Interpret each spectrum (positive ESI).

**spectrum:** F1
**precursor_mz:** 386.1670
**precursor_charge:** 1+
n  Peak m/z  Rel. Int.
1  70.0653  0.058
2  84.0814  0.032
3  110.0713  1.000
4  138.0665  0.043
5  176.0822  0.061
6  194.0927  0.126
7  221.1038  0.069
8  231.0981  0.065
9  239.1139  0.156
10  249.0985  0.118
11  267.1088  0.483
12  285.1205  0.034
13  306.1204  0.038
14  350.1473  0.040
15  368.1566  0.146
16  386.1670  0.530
Likely formula C15H23N5O7 ([M+H]+, ion C15H24N5O7+). Likely class: Polypeptides. Observed at 593 s. Energy setting: 30.
Ranked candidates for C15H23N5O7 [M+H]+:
CC(O)C(NC(=O)C(CCC(=O)O)NC(=O)C(N)Cc1cnc[nH]1)C(=O)O, p=48%
none of these, p=52%
Peak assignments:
70.0653 C4H8N+
110.0713 C5H8N3+
138.0665 C6H8N3O+
176.0822 C9H10N3O+
194.0927 C9H12N3O2+
221.1038 C10H13N4O2+
231.0981 C9H15N2O5+
239.1139 C10H15N4O3+
249.0985 C11H13N4O3+
267.1088 C11H15N4O4+
368.1566 C15H22N5O6+ (loss of H2O)
386.1670 C15H24N5O7+ (precursor)

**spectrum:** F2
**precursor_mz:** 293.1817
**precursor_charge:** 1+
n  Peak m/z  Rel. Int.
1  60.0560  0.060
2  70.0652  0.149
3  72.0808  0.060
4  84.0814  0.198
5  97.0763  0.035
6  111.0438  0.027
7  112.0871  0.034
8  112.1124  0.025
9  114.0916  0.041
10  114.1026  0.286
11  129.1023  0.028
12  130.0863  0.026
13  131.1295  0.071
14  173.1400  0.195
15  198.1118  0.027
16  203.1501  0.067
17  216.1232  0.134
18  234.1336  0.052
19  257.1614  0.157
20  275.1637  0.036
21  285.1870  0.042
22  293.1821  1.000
Likely formula C11H24N4O5 ([M+H]+, ion C11H25N4O5+). Likely class: Organooxygen compounds. Observed at 594 s. Energy setting: 30.
Ranked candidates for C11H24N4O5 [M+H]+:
NC(N)=NCCCCNCC(=O)C(O)C(O)C(O)CO (in silico), p=10%
NC(N)=NCCCCNC(C=O)C(O)C(O)C(O)CO (in silico), p=5%
NC(N)=NCCCCNCC1(O)OCC(O)C(O)C1O (in silico), p=3%
none of these, p=82%
Peak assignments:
70.0652 C4H8N+
72.0808 C4H10N+
84.0814 C5H10N+
97.0763 C5H9N2+
111.0438 C6H7O2+
112.0871 C5H10N3+
112.1124 C7H14N+
114.0916 C6H12NO+
114.1026 C5H12N3+
129.1023 C6H13N2O+
130.0863 C6H12NO2+
131.1295 C5H15N4+
173.1400 C7H17N4O+
198.1118 C10H16NO3+ (loss of CH9N3O2)
203.1501 C8H19N4O2+ (loss of C3H6O3)
216.1232 C10H18NO4+ (loss of CH7N3O)
234.1336 C10H20NO5+ (loss of CH5N3)
257.1614 C11H21N4O3+ (loss of 2 H2O)
293.1821 C11H25N4O5+ (precursor)

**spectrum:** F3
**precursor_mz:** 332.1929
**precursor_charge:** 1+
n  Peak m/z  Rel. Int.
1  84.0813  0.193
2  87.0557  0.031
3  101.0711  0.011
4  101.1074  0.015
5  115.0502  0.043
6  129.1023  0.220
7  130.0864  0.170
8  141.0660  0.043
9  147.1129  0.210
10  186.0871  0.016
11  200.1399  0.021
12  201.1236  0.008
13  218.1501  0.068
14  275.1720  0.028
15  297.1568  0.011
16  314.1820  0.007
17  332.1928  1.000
Likely formula C13H25N5O5 ([M+H]+, ion C13H26N5O5+). Likely class: Polypeptides. Observed at 595 s. Energy setting: 30.
Ranked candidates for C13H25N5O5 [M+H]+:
asparagylalanyllysine, CC(NC(=O)C(N)CC(N)=O)C(=O)NC(CCCCN)C(=O)O, p=24%
CC(NC(=O)CNC(=O)CN)C(=O)NC(CCCCN)C(=O)O (in silico), p=3%
none of these, p=73%
Peak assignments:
84.0813 C5H10N+
87.0557 C3H7N2O+
101.0711 C4H9N2O+
101.1074 C5H13N2+
115.0502 C4H7N2O2+
129.1023 C6H13N2O+
130.0864 C6H12NO2+
141.0660 C6H9N2O2+
147.1129 C6H15N2O2+
186.0871 C7H12N3O3+
200.1399 C9H18N3O2+
218.1501 C9H20N3O3+
275.1720 C11H23N4O4+ (loss of C2H3NO)
297.1568 C13H21N4O4+ (loss of H2O + NH3)
332.1928 C13H26N5O5+ (precursor)

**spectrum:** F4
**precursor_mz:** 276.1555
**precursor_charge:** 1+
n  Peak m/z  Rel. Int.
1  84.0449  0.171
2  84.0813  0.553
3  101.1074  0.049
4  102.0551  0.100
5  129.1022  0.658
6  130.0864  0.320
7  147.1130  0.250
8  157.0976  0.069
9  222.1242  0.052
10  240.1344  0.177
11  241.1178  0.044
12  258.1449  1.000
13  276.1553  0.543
Likely formula C11H21N3O5 ([M+H]+, ion C11H22N3O5+). Likely class: Carboxylic acids and derivatives. Observed at 596 s. Energy setting: 30.
Ranked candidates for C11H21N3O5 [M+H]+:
H-Glu-Lys-OH, NCCCCC(NC(=O)C(N)CCC(=O)O)C(=O)O, p=44%
gamma-Glutamyllysine, NCCCCC(NC(=O)CCC(N)C(=O)O)C(=O)O, p=20%
lysylglutamic acid, NCCCCC(N)C(=O)NC(CCC(=O)O)C(=O)O, p=11%
none of these, p=25%
Peak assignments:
84.0449 C4H6NO+
84.0813 C5H10N+
101.1074 C5H13N2+
102.0551 C4H8NO2+
129.1022 C6H13N2O+
130.0864 C6H12NO2+
147.1130 C6H15N2O2+
157.0976 C7H13N2O2+
222.1242 C11H16N3O2+ (loss of 3 H2O)
240.1344 C11H18N3O3+ (loss of 2 H2O)
241.1178 C11H17N2O4+ (loss of H2O + NH3)
258.1449 C11H20N3O4+ (loss of H2O)
276.1553 C11H22N3O5+ (precursor)

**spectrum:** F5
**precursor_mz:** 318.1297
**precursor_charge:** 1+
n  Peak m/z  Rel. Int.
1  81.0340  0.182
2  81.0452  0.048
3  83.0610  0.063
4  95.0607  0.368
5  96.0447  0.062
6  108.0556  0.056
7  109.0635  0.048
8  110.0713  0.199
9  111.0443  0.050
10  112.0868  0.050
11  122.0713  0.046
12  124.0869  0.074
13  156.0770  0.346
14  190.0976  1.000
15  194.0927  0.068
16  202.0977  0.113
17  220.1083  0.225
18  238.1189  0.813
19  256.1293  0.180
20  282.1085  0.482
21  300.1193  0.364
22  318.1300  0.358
Likely formula C12H19N3O7 ([M+H]+, ion C12H20N3O7+). Observed at 597 s. Energy setting: 30.
Ranked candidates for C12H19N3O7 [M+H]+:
<small>D</small>-Fructose-<small>L</small>-histidine, O=C(O)C(Cc1cnc[nH]1)NCC(=O)C(O)C(O)C(O)CO, p=20%
N-(1-Deoxy-1-fructosyl)histidine, O=C(O)C(Cc1c[nH]cn1)NCC1(O)OC(CO)C(O)C1O, p=12%
O=C(O)C(Cc1cnc[nH]1)NCC1(O)OCC(O)C(O)C1O, p=5%
none of these, p=63%
Peak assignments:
81.0340 C5H5O+
81.0452 C4H5N2+
83.0610 C4H7N2+
95.0607 C5H7N2+
96.0447 C5H6NO+
108.0556 C5H6N3+
110.0713 C5H8N3+
111.0443 C6H7O2+
112.0868 C5H10N3+
122.0713 C6H8N3+
124.0869 C6H10N3+
156.0770 C6H10N3O2+
190.0976 C10H12N3O+
194.0927 C9H12N3O2+
202.0977 C11H12N3O+
220.1083 C11H14N3O2+ (loss of CH6O5)
238.1189 C11H16N3O3+ (loss of CH4O4)
256.1293 C11H18N3O4+ (loss of CH2O3)
282.1085 C12H16N3O5+ (loss of 2 H2O)
300.1193 C12H18N3O6+ (loss of H2O)
318.1300 C12H20N3O7+ (precursor)

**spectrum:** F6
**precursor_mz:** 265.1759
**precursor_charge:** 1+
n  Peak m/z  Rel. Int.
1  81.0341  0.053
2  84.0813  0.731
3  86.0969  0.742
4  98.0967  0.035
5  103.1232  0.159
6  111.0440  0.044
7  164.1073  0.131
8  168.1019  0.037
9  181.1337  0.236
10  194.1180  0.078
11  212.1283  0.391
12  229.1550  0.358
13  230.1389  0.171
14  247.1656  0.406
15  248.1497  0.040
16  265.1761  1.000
Likely formula C11H24N2O5 ([M+H]+, ion C11H25N2O5+). Likely class: Organooxygen compounds. Observed at 598 s. Energy setting: 30.
Ranked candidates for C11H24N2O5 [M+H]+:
NCCCCCNCC(=O)C(O)C(O)C(O)CO (in silico), p=13%
NCCCCCNC(C=O)C(O)C(O)C(O)CO (in silico), p=3%
none of these, p=84%
Peak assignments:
81.0341 C5H5O+
84.0813 C5H10N+
86.0969 C5H12N+
98.0967 C6H12N+
103.1232 C5H15N2+
111.0440 C6H7O2+
164.1073 C10H14NO+
168.1019 C9H14NO2+ (loss of C2H11NO3)
181.1337 C10H17N2O+ (loss of CH8O4)
194.1180 C11H16NO2+ (loss of H9NO3)
212.1283 C11H18NO3+ (loss of 2 H2O + NH3)
229.1550 C11H21N2O3+ (loss of 2 H2O)
230.1389 C11H20NO4+ (loss of H2O + NH3)
247.1656 C11H23N2O4+ (loss of H2O)
248.1497 C11H22NO5+ (loss of NH3)
265.1761 C11H25N2O5+ (precursor)

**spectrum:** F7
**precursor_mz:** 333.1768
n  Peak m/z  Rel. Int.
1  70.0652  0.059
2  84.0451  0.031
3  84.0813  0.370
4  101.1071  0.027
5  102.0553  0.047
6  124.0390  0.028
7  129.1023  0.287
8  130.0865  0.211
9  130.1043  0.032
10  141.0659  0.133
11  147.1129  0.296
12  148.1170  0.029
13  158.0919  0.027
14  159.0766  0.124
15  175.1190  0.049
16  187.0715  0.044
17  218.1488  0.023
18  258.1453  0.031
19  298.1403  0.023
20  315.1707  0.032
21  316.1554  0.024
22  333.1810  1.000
No confident match or formula. Observed at 599 s. Energy setting: 30.

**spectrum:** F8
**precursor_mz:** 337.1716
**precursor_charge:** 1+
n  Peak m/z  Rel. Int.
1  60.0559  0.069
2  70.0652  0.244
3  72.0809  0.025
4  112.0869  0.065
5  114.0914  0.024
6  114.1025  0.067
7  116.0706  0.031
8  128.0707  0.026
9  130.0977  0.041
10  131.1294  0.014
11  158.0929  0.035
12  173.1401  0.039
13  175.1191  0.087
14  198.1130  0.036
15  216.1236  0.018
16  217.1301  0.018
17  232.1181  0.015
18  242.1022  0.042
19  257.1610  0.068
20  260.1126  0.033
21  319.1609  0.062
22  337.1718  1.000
Composition C12H25N4O7+; not identified further. Observed at 600 s. Energy setting: 30.
Peak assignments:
70.0652 C4H8N+
72.0809 C4H10N+
112.0869 C5H10N3+
114.0914 C6H12NO+
114.1025 C5H12N3+
116.0706 C5H10NO2+
128.0707 C6H10NO2+
130.0977 C5H12N3O+
131.1294 C5H15N4+
158.0929 C6H12N3O2+
173.1401 C7H17N4O+
175.1191 C6H15N4O2+
198.1130 C10H16NO3+
216.1236 C10H18NO4+
217.1301 C8H17N4O3+
232.1181 C10H18NO5+
242.1022 C11H16NO5+ (loss of CH9N3O2)
257.1610 C11H21N4O3+ (loss of CH4O4)
260.1126 C11H18NO6+ (loss of CH7N3O)
319.1609 C12H23N4O6+ (loss of H2O)
337.1718 C12H25N4O7+ (precursor)

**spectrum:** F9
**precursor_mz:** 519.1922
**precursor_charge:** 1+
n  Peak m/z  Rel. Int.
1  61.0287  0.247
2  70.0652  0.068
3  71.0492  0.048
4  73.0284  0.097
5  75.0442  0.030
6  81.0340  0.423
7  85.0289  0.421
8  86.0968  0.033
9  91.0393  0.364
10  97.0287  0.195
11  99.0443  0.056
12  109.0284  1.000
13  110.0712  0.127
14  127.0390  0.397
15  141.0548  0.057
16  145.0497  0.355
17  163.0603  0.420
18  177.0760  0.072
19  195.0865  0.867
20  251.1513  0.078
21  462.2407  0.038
Likely formula C19H34O16 ([M+H]+, ion C19H35O16+). Likely class: Organooxygen compounds. Observed at 601 s. Energy setting: 30.
Peak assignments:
61.0287 C2H5O2+
71.0492 C4H7O+
73.0284 C3H5O2+
81.0340 C5H5O+
85.0289 C4H5O2+
91.0393 C3H7O3+
97.0287 C5H5O2+
99.0443 C5H7O2+
109.0284 C6H5O2+
127.0390 C6H7O3+
141.0548 C7H9O3+
145.0497 C6H9O4+
163.0603 C6H11O5+
177.0760 C7H13O5+
195.0865 C7H15O6+

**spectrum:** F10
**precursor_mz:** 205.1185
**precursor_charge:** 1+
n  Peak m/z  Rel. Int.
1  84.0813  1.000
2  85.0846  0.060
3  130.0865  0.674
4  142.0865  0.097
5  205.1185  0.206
Likely formula C8H16N2O4 ([M+H]+, ion C8H17N2O4+). Observed at 601 s. Energy setting: 30.
Ranked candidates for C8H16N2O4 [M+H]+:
CML - carboxymethyl lysine, NC(CCCCNCC(=O)O)C(=O)O, p=28%
none of these, p=72%
Peak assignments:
84.0813 C5H10N+
130.0865 C6H12NO2+ (loss of C2H5NO2)
142.0865 C7H12NO2+ (loss of CH5NO2)
205.1185 C8H17N2O4+ (precursor)

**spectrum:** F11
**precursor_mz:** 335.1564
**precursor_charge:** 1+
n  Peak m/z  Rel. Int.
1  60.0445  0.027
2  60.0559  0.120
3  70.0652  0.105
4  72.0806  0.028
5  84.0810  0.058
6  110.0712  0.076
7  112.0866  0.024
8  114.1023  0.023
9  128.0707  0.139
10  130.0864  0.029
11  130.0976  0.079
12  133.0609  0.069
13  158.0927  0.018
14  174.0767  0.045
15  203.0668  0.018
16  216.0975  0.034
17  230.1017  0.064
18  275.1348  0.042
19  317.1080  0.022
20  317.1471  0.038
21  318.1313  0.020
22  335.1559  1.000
Likely formula C12H22N4O7 ([M+H]+, ion C12H23N4O7+). Observed at 602 s. Energy setting: 30.
Peak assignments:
60.0445 C2H6NO+
70.0652 C4H8N+
72.0806 C4H10N+
84.0810 C5H10N+
110.0712 C5H8N3+
112.0866 C5H10N3+
114.1023 C5H12N3+
128.0707 C6H10NO2+
130.0864 C6H12NO2+
130.0976 C5H12N3O+
133.0609 C4H9N2O3+
158.0927 C6H12N3O2+
174.0767 C7H12NO4+
203.0668 C7H11N2O5+
216.0975 C8H14N3O4+
230.1017 C10H16NO5+
275.1348 C10H19N4O5+ (loss of C2H4O2)
335.1559 C12H23N4O7+ (precursor)

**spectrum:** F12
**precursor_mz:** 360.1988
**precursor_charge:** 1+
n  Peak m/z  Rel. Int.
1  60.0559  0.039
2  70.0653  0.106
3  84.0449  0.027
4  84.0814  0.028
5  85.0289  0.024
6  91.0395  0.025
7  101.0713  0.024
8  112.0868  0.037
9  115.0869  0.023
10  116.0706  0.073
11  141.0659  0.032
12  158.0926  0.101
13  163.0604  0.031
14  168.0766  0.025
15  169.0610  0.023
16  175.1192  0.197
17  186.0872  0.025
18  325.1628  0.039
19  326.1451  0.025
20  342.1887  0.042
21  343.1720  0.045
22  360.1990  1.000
Likely formula C13H25N7O5 ([M+H]+, ion C13H26N7O5+). Likely class: Polypeptides. Observed at 603 s. Energy setting: 30.
Peak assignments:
70.0653 C4H8N+
84.0449 C4H6NO+
84.0814 C5H10N+
85.0289 C4H5O2+
91.0395 C3H7O3+
101.0713 C4H9N2O+
112.0868 C5H10N3+
115.0869 C5H11N2O+
116.0706 C5H10NO2+
141.0659 C6H9N2O2+
158.0926 C6H12N3O2+
163.0604 C6H11O5+
168.0766 C7H10N3O2+
169.0610 C7H9N2O3+
175.1192 C6H15N4O2+
186.0872 C7H12N3O3+
325.1628 C13H21N6O4+ (loss of H2O + NH3)
342.1887 C13H24N7O4+ (loss of H2O)
343.1720 C13H23N6O5+ (loss of NH3)
360.1990 C13H26N7O5+ (precursor)

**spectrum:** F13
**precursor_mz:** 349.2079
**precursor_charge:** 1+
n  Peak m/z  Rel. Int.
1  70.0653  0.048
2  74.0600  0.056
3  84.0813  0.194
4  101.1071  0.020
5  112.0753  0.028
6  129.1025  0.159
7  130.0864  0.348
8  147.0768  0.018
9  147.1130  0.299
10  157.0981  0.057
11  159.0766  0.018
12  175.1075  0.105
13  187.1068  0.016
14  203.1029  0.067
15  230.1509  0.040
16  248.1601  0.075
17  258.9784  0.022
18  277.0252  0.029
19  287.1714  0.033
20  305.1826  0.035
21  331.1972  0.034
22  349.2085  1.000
Likely formula C14H28N4O6 ([M+H]+, ion C14H29N4O6+). Likely class: Polypeptides. Observed at 603 s. Energy setting: 30.
Ranked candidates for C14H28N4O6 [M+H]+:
Thr-Thr-Lys, CC(O)C(N)C(=O)NC(C(=O)NC(CCCCN)C(=O)O)C(C)O, p=43%
none of these, p=57%
Peak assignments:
70.0653 C4H8N+
74.0600 C3H8NO+
84.0813 C5H10N+
101.1071 C5H13N2+
112.0753 C6H10NO+
129.1025 C6H13N2O+
130.0864 C6H12NO2+
147.0768 C5H11N2O3+
147.1130 C6H15N2O2+
157.0981 C7H13N2O2+
159.0766 C6H11N2O3+
175.1075 C7H15N2O3+
203.1029 C8H15N2O4+
230.1509 C10H20N3O3+
248.1601 C10H22N3O4+
287.1714 C12H23N4O4+ (loss of C2H6O2)
305.1826 C12H25N4O5+ (loss of C2H4O)
331.1972 C14H27N4O5+ (loss of H2O)
349.2085 C14H29N4O6+ (precursor)

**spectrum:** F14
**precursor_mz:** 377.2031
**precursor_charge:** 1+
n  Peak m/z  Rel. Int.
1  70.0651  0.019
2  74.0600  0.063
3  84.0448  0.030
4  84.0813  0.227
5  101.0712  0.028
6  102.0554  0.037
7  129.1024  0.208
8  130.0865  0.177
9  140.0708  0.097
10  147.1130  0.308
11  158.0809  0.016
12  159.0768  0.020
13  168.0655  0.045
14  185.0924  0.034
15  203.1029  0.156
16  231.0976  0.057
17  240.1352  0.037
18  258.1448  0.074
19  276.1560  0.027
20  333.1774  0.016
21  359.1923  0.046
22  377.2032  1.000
Likely formula C15H28N4O7 ([M+H]+, ion C15H29N4O7+). Likely class: Polypeptides. Observed at 604 s. Energy setting: 30.
Ranked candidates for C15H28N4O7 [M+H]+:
TEK, CC(O)C(N)C(=O)NC(CCC(=O)O)C(=O)NC(CCCCN)C(=O)O, p=47%
none of these, p=53%
Peak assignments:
70.0651 C4H8N+
74.0600 C3H8NO+
84.0448 C4H6NO+
84.0813 C5H10N+
101.0712 C4H9N2O+
102.0554 C4H8NO2+
129.1024 C6H13N2O+
130.0865 C6H12NO2+
140.0708 C7H10NO2+
147.1130 C6H15N2O2+
158.0809 C7H12NO3+
159.0768 C6H11N2O3+
168.0655 C8H10NO3+
185.0924 C8H13N2O3+
203.1029 C8H15N2O4+
231.0976 C9H15N2O5+
240.1352 C11H18N3O3+
258.1448 C11H20N3O4+
276.1560 C11H22N3O5+
333.1774 C13H25N4O6+ (loss of C2H4O)
359.1923 C15H27N4O6+ (loss of H2O)
377.2032 C15H29N4O7+ (precursor)

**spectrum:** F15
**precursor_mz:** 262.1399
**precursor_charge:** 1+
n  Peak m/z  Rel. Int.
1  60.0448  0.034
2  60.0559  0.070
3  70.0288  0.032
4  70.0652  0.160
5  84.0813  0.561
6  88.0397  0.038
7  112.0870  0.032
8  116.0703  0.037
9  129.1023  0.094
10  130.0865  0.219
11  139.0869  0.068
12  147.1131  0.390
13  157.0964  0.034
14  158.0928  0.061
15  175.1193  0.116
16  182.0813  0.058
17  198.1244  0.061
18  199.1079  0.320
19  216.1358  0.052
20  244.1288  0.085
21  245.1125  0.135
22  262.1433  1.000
No confident match or formula. Observed at 605 s. Energy setting: 30.

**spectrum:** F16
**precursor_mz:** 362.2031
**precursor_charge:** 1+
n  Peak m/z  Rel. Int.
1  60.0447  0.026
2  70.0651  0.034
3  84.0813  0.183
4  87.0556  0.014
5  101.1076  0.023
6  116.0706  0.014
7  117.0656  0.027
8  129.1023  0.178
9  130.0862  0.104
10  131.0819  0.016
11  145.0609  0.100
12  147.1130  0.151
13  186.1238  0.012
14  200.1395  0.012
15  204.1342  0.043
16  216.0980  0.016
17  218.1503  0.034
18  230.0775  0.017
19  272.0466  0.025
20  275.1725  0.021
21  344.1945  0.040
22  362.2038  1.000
Likely formula C14H27N5O6 ([M+H]+, ion C14H28N5O6+). Likely class: Polypeptides. Observed at 606 s. Energy setting: 30.
Peak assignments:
60.0447 C2H6NO+
70.0651 C4H8N+
84.0813 C5H10N+
87.0556 C3H7N2O+
101.1076 C5H13N2+
116.0706 C5H10NO2+
117.0656 C4H9N2O2+
129.1023 C6H13N2O+
130.0862 C6H12NO2+
131.0819 C5H11N2O2+
145.0609 C5H9N2O3+
147.1130 C6H15N2O2+
186.1238 C8H16N3O2+
200.1395 C9H18N3O2+
204.1342 C8H18N3O3+
216.0980 C8H14N3O4+
218.1503 C9H20N3O3+
230.0775 C8H12N3O5+
275.1725 C11H23N4O4+ (loss of C3H5NO2)
362.2038 C14H28N5O6+ (precursor)

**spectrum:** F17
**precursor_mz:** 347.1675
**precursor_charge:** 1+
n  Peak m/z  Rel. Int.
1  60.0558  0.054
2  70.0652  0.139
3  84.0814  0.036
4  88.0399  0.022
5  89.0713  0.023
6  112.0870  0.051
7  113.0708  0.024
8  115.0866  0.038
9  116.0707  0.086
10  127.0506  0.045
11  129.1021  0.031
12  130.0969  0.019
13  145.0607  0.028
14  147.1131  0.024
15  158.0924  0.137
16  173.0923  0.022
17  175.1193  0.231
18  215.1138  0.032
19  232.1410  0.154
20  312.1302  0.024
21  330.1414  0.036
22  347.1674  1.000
Likely formula C12H22N6O6 ([M+H]+, ion C12H23N6O6+). Likely class: Polypeptides. Observed at 607 s. Energy setting: 30.
Ranked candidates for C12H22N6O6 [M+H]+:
Asp-Gly-Arg, NC(N)=NCCCC(NC(=O)CNC(=O)C(N)CC(=O)O)C(=O)O, p=17%
none of these, p=83%
Peak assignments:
70.0652 C4H8N+
84.0814 C5H10N+
88.0399 C3H6NO2+
89.0713 C3H9N2O+
112.0870 C5H10N3+
113.0708 C5H9N2O+
115.0866 C5H11N2O+
116.0707 C5H10NO2+
127.0506 C5H7N2O2+
129.1021 C6H13N2O+
130.0969 C5H12N3O+
145.0607 C5H9N2O3+
147.1131 C6H15N2O2+
158.0924 C6H12N3O2+
173.0923 C7H13N2O3+
175.1193 C6H15N4O2+
215.1138 C8H15N4O3+
232.1410 C8H18N5O3+
312.1302 C12H18N5O5+ (loss of H2O + NH3)
330.1414 C12H20N5O6+ (loss of NH3)
347.1674 C12H23N6O6+ (precursor)

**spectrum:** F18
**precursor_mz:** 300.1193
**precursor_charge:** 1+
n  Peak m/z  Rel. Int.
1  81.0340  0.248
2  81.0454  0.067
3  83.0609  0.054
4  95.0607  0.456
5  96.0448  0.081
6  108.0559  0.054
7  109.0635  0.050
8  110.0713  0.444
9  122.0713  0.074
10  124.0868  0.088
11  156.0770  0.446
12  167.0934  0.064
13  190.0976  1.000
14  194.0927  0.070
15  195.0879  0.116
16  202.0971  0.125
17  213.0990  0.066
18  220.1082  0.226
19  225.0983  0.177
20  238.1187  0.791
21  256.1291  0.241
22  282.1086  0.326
Composition C12H18N3O6+; not identified further. Likely class: Carboxylic acids and derivatives. Observed at 609 s. Energy setting: 30.
Peak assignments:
81.0340 C5H5O+
81.0454 C4H5N2+
83.0609 C4H7N2+
95.0607 C5H7N2+
96.0448 C5H6NO+
108.0559 C5H6N3+
110.0713 C5H8N3+
122.0713 C6H8N3+
124.0868 C6H10N3+
156.0770 C6H10N3O2+
190.0976 C10H12N3O+
194.0927 C9H12N3O2+
202.0971 C11H12N3O+ (loss of CH6O5)
220.1082 C11H14N3O2+ (loss of CH4O4)
238.1187 C11H16N3O3+ (loss of CH2O3)
256.1291 C11H18N3O4+ (loss of CO2)
282.1086 C12H16N3O5+ (loss of H2O)

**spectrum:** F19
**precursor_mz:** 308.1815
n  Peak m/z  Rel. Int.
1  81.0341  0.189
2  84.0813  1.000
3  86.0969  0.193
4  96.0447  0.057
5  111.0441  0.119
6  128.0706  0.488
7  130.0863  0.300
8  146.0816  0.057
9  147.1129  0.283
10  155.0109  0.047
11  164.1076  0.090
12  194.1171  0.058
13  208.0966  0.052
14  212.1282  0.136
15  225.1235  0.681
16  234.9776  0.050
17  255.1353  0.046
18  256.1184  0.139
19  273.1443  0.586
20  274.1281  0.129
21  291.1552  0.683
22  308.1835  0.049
Not annotated. Observed at 609 s. Energy setting: 30.

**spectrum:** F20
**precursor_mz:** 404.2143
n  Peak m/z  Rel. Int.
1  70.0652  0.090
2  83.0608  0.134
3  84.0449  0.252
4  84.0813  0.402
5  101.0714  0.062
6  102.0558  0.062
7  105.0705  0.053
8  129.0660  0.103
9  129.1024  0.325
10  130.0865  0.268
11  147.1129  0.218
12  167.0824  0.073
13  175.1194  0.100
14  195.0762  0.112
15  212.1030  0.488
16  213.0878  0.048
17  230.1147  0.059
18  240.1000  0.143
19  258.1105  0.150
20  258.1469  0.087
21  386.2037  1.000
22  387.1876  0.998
Not annotated. Observed at 610 s. Energy setting: 30.

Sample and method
Acquired on: Thermo Q Exactive HF hybrid Orbitrap
Preparation in this study: Intestinal content lysed in acetonitrile/methanol/ammonium bicarbonate, protein precipitated with methanol, MTBE liquid-liquid extraction, hydrophilic phase analysed by HILIC ( XBridge BEH Amide) on Q Exactive HF, positive mode.
Run type: pooled QC
This injection: chromatography: HILIC; XBridge BEH Amide (100 x 2.1mm,2.5um); material: Feces
Study: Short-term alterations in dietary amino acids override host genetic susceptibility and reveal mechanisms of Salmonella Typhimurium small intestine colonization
